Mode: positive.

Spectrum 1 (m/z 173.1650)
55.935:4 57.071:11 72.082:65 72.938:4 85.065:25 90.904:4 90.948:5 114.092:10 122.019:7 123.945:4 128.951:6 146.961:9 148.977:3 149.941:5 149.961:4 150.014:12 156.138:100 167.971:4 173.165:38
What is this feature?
C9H21N2O+; most likely C9H20N2O as [M+H]+. No structure assigned. Class: Carboximidic acids and derivatives. tR 0.6 min.

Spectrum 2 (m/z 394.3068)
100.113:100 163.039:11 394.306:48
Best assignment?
Level 4: C22H39N3O3 | [M+H]+. tR 0.6 min.

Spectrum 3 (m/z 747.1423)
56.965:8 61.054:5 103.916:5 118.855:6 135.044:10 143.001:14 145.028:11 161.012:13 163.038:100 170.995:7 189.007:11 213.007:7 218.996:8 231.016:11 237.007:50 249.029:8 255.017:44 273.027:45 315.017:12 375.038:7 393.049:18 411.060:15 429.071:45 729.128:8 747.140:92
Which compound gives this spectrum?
Best formula C36H20F2N8O9 as [M+H]+; not identified further. tR 0.9 min.

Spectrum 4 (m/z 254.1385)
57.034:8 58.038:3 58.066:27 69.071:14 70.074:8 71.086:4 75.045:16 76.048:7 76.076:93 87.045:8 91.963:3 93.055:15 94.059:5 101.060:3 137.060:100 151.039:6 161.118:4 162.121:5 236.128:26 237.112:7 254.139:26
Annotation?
C13H20NO4+; most likely C13H19NO4 as [M+H]+. No structure assigned. Class: Phenols. tR 1.0 min.
Structure candidates for C13H19NO4 [M+H]+, most likely first: COc1cc(CCC(=O)NCCCO)ccc1O (in silico) (20%); none of these (80%)

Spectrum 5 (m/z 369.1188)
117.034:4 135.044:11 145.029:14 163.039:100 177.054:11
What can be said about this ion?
The ion is C17H21O9+. tR 1.1 min.

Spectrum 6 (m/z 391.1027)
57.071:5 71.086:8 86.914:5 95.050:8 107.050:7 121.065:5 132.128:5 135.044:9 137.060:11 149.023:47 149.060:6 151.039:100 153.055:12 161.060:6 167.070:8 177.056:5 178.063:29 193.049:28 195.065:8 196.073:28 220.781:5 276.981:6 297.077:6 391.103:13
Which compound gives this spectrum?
Best ion formula, uncertain: C19H19O9+. tR 1.1 min.

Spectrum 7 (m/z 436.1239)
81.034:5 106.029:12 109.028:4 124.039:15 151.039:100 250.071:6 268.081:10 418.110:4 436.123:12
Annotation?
C20H22NO10+; most likely C20H21NO10 as [M+H]+. No structure assigned. tR 1.2 min.

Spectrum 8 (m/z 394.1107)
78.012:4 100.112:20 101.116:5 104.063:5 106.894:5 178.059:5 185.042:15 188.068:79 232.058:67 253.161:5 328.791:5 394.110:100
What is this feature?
C16H21NNaO9+; most likely C16H21NO9 as [M+Na]+. No structure assigned. tR 1.2 min.
Structure candidates for C16H21NO9 [M+Na]+, most likely first: O=C(NC(Cc1ccccc1)C(=O)O)OC1OC(CO)C(O)C(O)C1O (45%); none of these (55%)

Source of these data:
Source: Solanum tuberosum
MS platform: Orbitrap
Extract: methanol with 1% acetic acid
Material: tuber skin (periderm)
MassIVE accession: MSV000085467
